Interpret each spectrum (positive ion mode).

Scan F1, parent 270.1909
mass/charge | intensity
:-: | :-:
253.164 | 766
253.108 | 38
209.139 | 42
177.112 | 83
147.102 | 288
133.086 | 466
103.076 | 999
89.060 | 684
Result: Best structure, with high confidence: 2,5,8,11,14-Pentaoxahexadecan-16-ol, COCCOCCOCCOCCOCCO (C11H24O6, [M+NH4]+). Class: Organooxygen compounds. Elutes at 3.1 min.
Annotated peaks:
89.060 = C4H9O2+ (loss of C7H19NO4)
103.076 = C5H11O2+ (loss of C6H17NO4)
147.102 = C7H15O3+ (loss of C4H13NO3)
177.112 = C8H17O4+ (loss of C3H11NO2)
209.139 = C9H21O5+ (loss of C2H7NO)
253.164 = C11H25O6+ (loss of NH3)
Possible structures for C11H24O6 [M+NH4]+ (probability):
2,5,8,11,14-Pentaoxahexadecan-16-ol, COCCOCCOCCOCCOCCO (95%)
other (5%)

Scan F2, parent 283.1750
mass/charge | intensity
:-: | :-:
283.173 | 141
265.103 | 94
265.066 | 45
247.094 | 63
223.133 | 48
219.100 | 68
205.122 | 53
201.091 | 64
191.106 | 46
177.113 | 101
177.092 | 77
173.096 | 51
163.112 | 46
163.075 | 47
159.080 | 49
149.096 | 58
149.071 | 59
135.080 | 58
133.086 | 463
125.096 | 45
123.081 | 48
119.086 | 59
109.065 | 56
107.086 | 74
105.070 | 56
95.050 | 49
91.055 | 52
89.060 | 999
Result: Composition C12H27O7+; not identified further. May be an in-source fragment. Elutes at 3.1 min.
Annotated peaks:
89.060 = C4H9O2+ (loss of C8H18O5)
91.055 = C7H7+ (loss of C5H20O7)
95.050 = C6H7O+ (loss of C6H20O6)
105.070 = C8H9+ (loss of C4H18O7)
107.086 = C8H11+ (loss of C4H16O7)
109.065 = C7H9O+ (loss of C5H18O6)
119.086 = C9H11+ (loss of C3H16O7)
125.096 = C8H13O+ (loss of C4H14O6)
149.096 = C10H13O+ (loss of C2H14O6)
163.112 = C11H15O+ (loss of CH12O6)
177.113 = C8H17O4+ (loss of C4H10O3)
283.173 = precursor

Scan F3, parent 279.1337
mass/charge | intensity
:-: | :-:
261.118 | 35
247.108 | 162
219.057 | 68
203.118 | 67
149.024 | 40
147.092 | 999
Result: Likely formula C14H18N2O4 ([M+H]+, ion C14H19N2O4+). Elutes at 3.1 min.
Annotated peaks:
147.092 = C9H11N2+ (loss of C5H8O4)
203.118 = C12H15N2O+ (loss of C2H4O3)
247.108 = C13H15N2O3+ (loss of CH4O)
Possible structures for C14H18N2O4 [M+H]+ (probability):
alpha-ribazole, Cc1cc2ncn(C3OC(CO)C(O)C3O)c2cc1C (12%)
other (88%)

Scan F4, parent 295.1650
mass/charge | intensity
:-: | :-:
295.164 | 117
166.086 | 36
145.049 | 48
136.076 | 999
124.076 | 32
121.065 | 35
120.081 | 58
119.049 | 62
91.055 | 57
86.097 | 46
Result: C15H22N2O4, [M+H]+: H-Tyr-Leu-OH or an isomer (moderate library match). CC(C)CC(NC(=O)C(N)Cc1ccc(O)cc1)C(=O)O Could also be H-Tyr-Ile-OH (CCC(C)C(NC(=O)C(N)Cc1ccc(O)cc1)C(=O)O). Class: Organic acids and derivatives > Carboxylic acids and derivatives. Elutes at 3.2 min.
Annotated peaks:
86.097 = C5H12N+
91.055 = C7H7+
119.049 = C8H7O+ (loss of C7H16N2O3)
120.081 = C8H10N+ (loss of C7H13NO4)
121.065 = C8H9O+ (loss of C7H14N2O3)
136.076 = C8H10NO+ (loss of C7H13NO3)
166.086 = C9H12NO2+ (loss of C6H11NO2)
295.164 = precursor

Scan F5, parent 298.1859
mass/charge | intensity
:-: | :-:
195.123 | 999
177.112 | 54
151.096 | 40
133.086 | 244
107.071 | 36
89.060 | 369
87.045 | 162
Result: Likely formula C12H24O7 ([M+NH4]+, ion C12H28NO7+). Elutes at 3.2 min.
Annotated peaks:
87.045 = C4H7O2+
89.060 = C4H9O2+
177.112 = C8H17O4+ (loss of C4H11NO3)
195.123 = C8H19O5+ (loss of C4H9NO2)
Possible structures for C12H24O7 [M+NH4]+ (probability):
O=CCOCCOCCOCCOCCOCCO (40%)
COC(=O)CCOCCOCCOCCOCCO (4%)
CC(C)(OCCOCCOCCOCCO)C(=O)O (in silico) (3%)
other (53%)

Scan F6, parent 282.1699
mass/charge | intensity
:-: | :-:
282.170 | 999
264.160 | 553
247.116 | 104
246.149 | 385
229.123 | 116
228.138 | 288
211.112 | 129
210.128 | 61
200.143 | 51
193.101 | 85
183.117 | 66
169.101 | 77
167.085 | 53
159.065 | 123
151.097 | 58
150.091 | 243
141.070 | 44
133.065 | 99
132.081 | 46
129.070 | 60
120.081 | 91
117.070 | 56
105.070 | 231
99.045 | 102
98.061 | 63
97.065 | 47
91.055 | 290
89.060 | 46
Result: Likely formula C15H23NO4 ([M+H]+, ion C15H24NO4+). Elutes at 3.3 min.
Annotated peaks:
91.055 = C7H7+ (loss of C8H17NO4)
97.065 = C6H9O+ (loss of C9H15NO3)
98.061 = C5H8NO+ (loss of C10H16O3)
99.045 = C5H7O2+ (loss of C10H17NO2)
105.070 = C8H9+ (loss of C7H15NO4)
117.070 = C9H9+ (loss of C6H15NO4)
120.081 = C8H10N+ (loss of C7H14O4)
129.070 = C10H9+ (loss of C5H15NO4)
132.081 = C9H10N+ (loss of C6H14O4)
133.065 = C9H9O+ (loss of C6H15NO3)
141.070 = C11H9+ (loss of C4H15NO4)
150.091 = C9H12NO+ (loss of C6H12O3)
159.065 = C7H11O4+ (loss of C8H13N)
167.085 = C13H11+ (loss of C2H13NO4)
169.101 = C13H13+ (loss of C2H11NO4)
183.117 = C14H15+ (loss of CH9NO4)
193.101 = C15H13+ (loss of H11NO4)
200.143 = C14H18N+ (loss of CH6O4)
210.128 = C15H16N+ (loss of H8O4)
211.112 = C15H15O+ (loss of H9NO3)
228.138 = C15H18NO+ (loss of 3 H2O)
229.123 = C15H17O2+ (loss of 2 H2O + NH3)
246.149 = C15H20NO2+ (loss of 2 H2O)
264.160 = C15H22NO3+ (loss of H2O)
282.170 = precursor

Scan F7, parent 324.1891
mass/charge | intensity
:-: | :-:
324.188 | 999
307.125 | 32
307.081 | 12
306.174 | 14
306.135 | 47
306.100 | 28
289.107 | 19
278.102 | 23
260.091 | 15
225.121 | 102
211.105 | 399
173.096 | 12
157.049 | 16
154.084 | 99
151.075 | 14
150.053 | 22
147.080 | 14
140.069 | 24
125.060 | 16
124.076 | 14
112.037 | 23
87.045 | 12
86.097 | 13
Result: Likely formula C14H27N3O4 ([M+Na]+, ion C14H27N3NaO4+). Elutes at 3.4 min.
Annotated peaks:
112.037 = C3H7NNaO2+
140.069 = C5H11NNaO2+ (loss of C9H16N2O2)
150.053 = C6H9NNaO2+ (loss of C8H18N2O2)
154.084 = C6H13NNaO2+ (loss of C8H14N2O2)
157.049 = C7H9O4+ (loss of C7H18N3Na)
211.105 = C8H16N2NaO3+ (loss of C6H11NO)
225.121 = C9H18N2NaO3+ (loss of C5H9NO)
324.188 = precursor

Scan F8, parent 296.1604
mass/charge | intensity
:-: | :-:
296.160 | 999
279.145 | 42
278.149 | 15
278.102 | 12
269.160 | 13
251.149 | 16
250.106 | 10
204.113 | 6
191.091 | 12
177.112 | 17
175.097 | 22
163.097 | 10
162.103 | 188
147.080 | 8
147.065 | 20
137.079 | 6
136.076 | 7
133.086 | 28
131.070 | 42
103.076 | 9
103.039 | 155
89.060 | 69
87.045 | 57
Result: C14H22N3O4+ fits the precursor and fragments; [M+H]+ of C14H21N3O4. Structure not assigned. Elutes at 3.5 min.
Annotated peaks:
87.045 = C4H7O2+
103.039 = C4H7O3+ (loss of C10H15N3O)
103.076 = C5H11O2+ (loss of C9H11N3O2)
131.070 = C6H11O3+ (loss of C8H11N3O)
147.065 = C6H11O4+ (loss of C8H11N3)
162.103 = C9H12N3+ (loss of C5H10O4)
163.097 = C7H15O4+ (loss of C7H7N3)
175.097 = C8H15O4+ (loss of C6H7N3)
296.160 = precursor

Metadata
Source given for the study: environmental samples
Mass spectrometer: Q Exactive
Material: seawater dissolved organic matter
Extract: PPL solid-phase extraction
Data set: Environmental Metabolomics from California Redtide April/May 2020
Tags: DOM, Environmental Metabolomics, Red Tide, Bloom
